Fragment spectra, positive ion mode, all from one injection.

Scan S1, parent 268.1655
strong (>30%): 114.066 [C4H8N3O+] 250.155 [C13H20N3O2+ (loss of H2O)] 268.165 [precursor]
medium (5-30%): 251.158 222.160 [C12H20N3O+ (loss of CH2O2)] 109.101 [C8H13+]
weak (<5%): 84.081 [C5H10N+] 115.070 138.066 [C6H8N3O+] 208.133 [C12H18NO2+ (loss of CH4N2O)] 139.074 177.091 126.066
What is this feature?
Best ion formula, uncertain: C13H22N3O3+. (p = 0.51). Eluted at 160 s.

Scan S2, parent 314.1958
strong (>30%): 314.196 [precursor] 270.206 [C15H28NO3+ (loss of CO2)]
medium (5-30%): 128.107 [C7H14NO+] 254.175 [C14H24NO3+ (loss of C2H4O2)] 252.195 [C15H26NO2+ (loss of CH2O3)] 86.097 [C5H12N+] 256.190 [C14H26NO3+ (loss of C2H2O2)] 145.133 296.184 297.217 238.180 [C14H24NO2+ (loss of C2H4O3)]
weak (<5%): 255.178 114.092 [C6H12NO+] 98.060 [C5H8NO+] 242.175 [C13H24NO3+ (loss of C3H4O2)] 84.081 [C5H10N+] 86.061 [C4H8NO+] 141.102 170.117 [C9H16NO2+] 241.107 [C12H17O5+ (loss of C4H11N)] 107.086 [C8H11+] 297.185
Which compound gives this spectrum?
Best ion formula, uncertain: C16H28NO5+. (p = 0.87). Eluted at 160 s.

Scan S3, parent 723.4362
strong (>30%): 89.060 [C4H9O2+ (*CCOCCO)] 133.086 [C6H13O3+ (*CCOCCOCCO)]
medium (5-30%): 87.045 [C4H7O2+] 177.112 [C8H17O4+ (*CCOCCOCCOCCO)] 103.039 [C4H7O3+] 81.034 [C5H5O+] 83.050 [C5H7O+] 79.055 [C6H7+] 131.070 [C6H11O3+] 95.050 [C6H7O+]
weak (<5%): 105.070 [C8H9+] 131.085 [C10H11+] 134.089 91.055 [C7H7+] 90.063 81.070 175.096 95.086 93.070 97.065 107.049 123.081
Identity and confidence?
C32H66O17, seen as [M+H]+; assigned to HO-PEG16-OH, OCCOCCOCCOCCOCCOCCOCCOCCOCCOCCOCCOCCOCCOCCOCCOCCO. Likely class: Organooxygen compounds. (p = 0.90). Eluted at 160 s.
Structure candidates for C32H66O17 [M+H]+, most likely first: HO-PEG16-OH, OCCOCCOCCOCCOCCOCCOCCOCCOCCOCCOCCOCCOCCOCCOCCOCCO 0.90; not listed 0.10

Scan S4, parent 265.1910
strong (>30%): 265.191 [precursor]
medium (5-30%): 247.180 [C15H23N2O+ (loss of H2O)] 84.081 [C5H10N+]
weak (<5%): 248.184 221.165 [C13H21N2O+ (loss of C2H4O)] 248.163 137.046 238.179 109.101 [C8H13+] 89.060 81.070 [C6H9+] 135.092 [C8H11N2+] 136.099 95.086 [C7H11+] 229.143 93.070 86.097 105.070
Which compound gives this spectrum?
Ion formula C15H25N2O2+; adduct and structure open. (p = 1.00). Eluted at 161 s.

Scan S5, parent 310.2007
strong (>30%): 121.065 [C8H9O+] 310.201 [precursor]
medium (5-30%): 190.144 [C9H20NO3+] 250.180 [C15H24NO2+ (loss of C2H4O2)] 172.133 [C9H18NO2+] 122.068 292.191 [C17H26NO3+ (loss of H2O)] 293.149 293.187
weak (<5%): 130.123 [C7H16NO+] 95.061 232.169 [C15H22NO+ (loss of C2H6O3)] 93.070 [C7H9+] 121.041 208.097 112.087 112.112 95.086 251.183 107.086
Best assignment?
Ion formula C17H28NO4+; adduct and structure open. (p = 1.00). Eluted at 162 s.

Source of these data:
Sample origin: Homo sapiens
MS platform: Q Exactive
Preparation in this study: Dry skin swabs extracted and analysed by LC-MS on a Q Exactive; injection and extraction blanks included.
Material: skin swab, left hip (dry swab)
Clinical group: post rupture
Time: 18 days since placement
Project: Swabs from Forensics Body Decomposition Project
